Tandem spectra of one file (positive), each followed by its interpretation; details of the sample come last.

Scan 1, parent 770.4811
120.084 6
171.149 6
199.144 10
217.133 5
245.130 9 C14H17N2O2+
279.168 6 C10H23N4O5+
298.212 5
342.183 7 C19H24N3O3+
360.196 5
376.223 15
473.276 100
474.279 28
475.281 5
572.342 6 C25H46N7O8+
Call: Ion C40H64N7O8+, likely [M+H]+ of C40H63N7O8; structure open. tR 202 s.
Possible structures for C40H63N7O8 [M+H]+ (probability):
  CC(C)CC(NC(=O)C(Cc1ccccc1)NC(=O)C1CCCN1C(=O)C1CCCN1C(=O)C(NC(=O)C(NC(=O)C(N)C(C)C)C(C)C)C(C)C)C(=O)O (in silico) 0.15
  other 0.85

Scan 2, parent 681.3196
84.045 48 C4H6NO+
101.071 100 C4H9N2O+
120.080 66
191.119 43 C11H15N2O+
202.120 48 C8H16N3O3+
212.106 46
213.087 41 C7H11N5O3+•
216.098 67
217.085 64
219.113 96 C12H15N2O2+
230.112 88 C7H14N6O3+•
318.133 41 C13H16N7O3+
323.135 40
347.175 97 C18H19N8+
348.179 37
430.207 56
445.210 53
448.215 54
Call: Ion C29H45N8O11+, likely [M+H]+ of C29H44N8O11; structure open. tR 85 s.
Possible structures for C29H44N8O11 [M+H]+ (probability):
  CC(NC(=O)C(N)Cc1ccccc1)C(=O)NC(CCC(N)=O)C(=O)NC(C(=O)NC(CCC(N)=O)C(=O)NC(CO)C(=O)O)C(C)O (in silico) 0.19
  other 0.81

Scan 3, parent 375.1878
84.080 14 C5H10N+
86.097 100 C5H12N+
136.040 25 C7H6NO2+
148.061 19 C5H10NO4+
164.034 23 C8H6NO3+
182.044 20 C6H6N4O3+•
183.114 31 C9H15N2O2+
185.057 29 C7H9N2O4+
189.088 31 C7H13N2O4+
199.073 17 C8H11N2O4+
200.132 13 C13H16N2+•
203.064 23
211.109 13 C10H15N2O3+
228.051 44 C9H10NO6+
228.134 12 C10H18N3O3+
242.112 12
245.079 28 C12H11N3O3+•
262.106 36
Call: Ion C15H27N4O7+, likely [M+H]+ of C15H26N4O7; structure open. tR 61 s.

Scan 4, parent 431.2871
86.097 100 C5H12N+
87.100 9
102.054 7
116.072 12 C5H10NO2+
120.081 14 C8H10N+
127.087 8 C6H11N2O+
132.103 20 C6H14NO2+
155.081 14 C7H11N2O2+
173.129 59 C8H17N2O2+
185.166 88 C10H21N2O+
186.167 10
201.124 19 C9H17N2O3+
213.125 13 C10H17N2O3+
213.160 30 C11H21N2O2+
219.134 35 C9H19N2O4+
226.121 10
263.139 10
340.161 8
Call: Ion C20H39N4O6+, likely [M+H]+ of C20H38N4O6; structure open. tR 160 s.

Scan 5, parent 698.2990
101.075 17
102.056 17 C4H8NO2+
120.083 40
203.103 17 C8H15N2O4+
213.085 19 C4H13N4O6+
216.097 100 C6H12N6O3+•
217.085 80 C9H9N6O+
221.128 47
231.113 91 C13H15N2O2+
234.112 26
249.123 49 C13H17N2O3+
304.117 22 C12H14N7O3+
321.144 41
327.133 20
360.153 50
378.167 21
465.195 21 C16H29N6O10+
575.242 20
Call: Ion C29H44N7O13+, likely [M+H]+ of C29H43N7O13; structure open. tR 87 s.
Possible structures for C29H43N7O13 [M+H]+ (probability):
  CC(O)C(NC(=O)C(N)Cc1ccccc1)C(=O)NC(CCC(=O)O)C(=O)NC(CO)C(=O)NC(CCC(N)=O)C(=O)NC(CO)C(=O)O (in silico) 0.17
  other 0.83

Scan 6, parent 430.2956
76.040 26 C2H6NO2+
107.086 27 C8H11+
158.080 40
163.111 21 C11H15O+
199.148 25 C15H19+
209.134 46 C16H17+
211.152 24
213.165 51 C16H21+
225.164 25 C17H21+
227.145 25 C16H19O+
229.160 38 C16H21O+
281.231 20
318.210 25
319.245 52 C24H31+
337.254 100 C24H33O+ (loss of C2H7NO3)
338.254 30
388.180 20
412.288 33 C26H38NO3+ (loss of H2O)
Call: Composition C26H40NO4+; not identified further. tR 255 s.

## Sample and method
Source given for the study: multiple bacteria species
Acquired on: maXis
Study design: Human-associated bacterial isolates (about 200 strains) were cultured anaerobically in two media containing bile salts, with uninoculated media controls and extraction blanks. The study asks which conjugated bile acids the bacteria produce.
Time: 72 h anaerobic incubation
Medium: fecal culture medium with bile salts
Method: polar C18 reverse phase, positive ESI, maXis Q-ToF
Extract: methanol
Strain: Clostridium sp. 7_2_43FAA
Material: bacterial culture
Project: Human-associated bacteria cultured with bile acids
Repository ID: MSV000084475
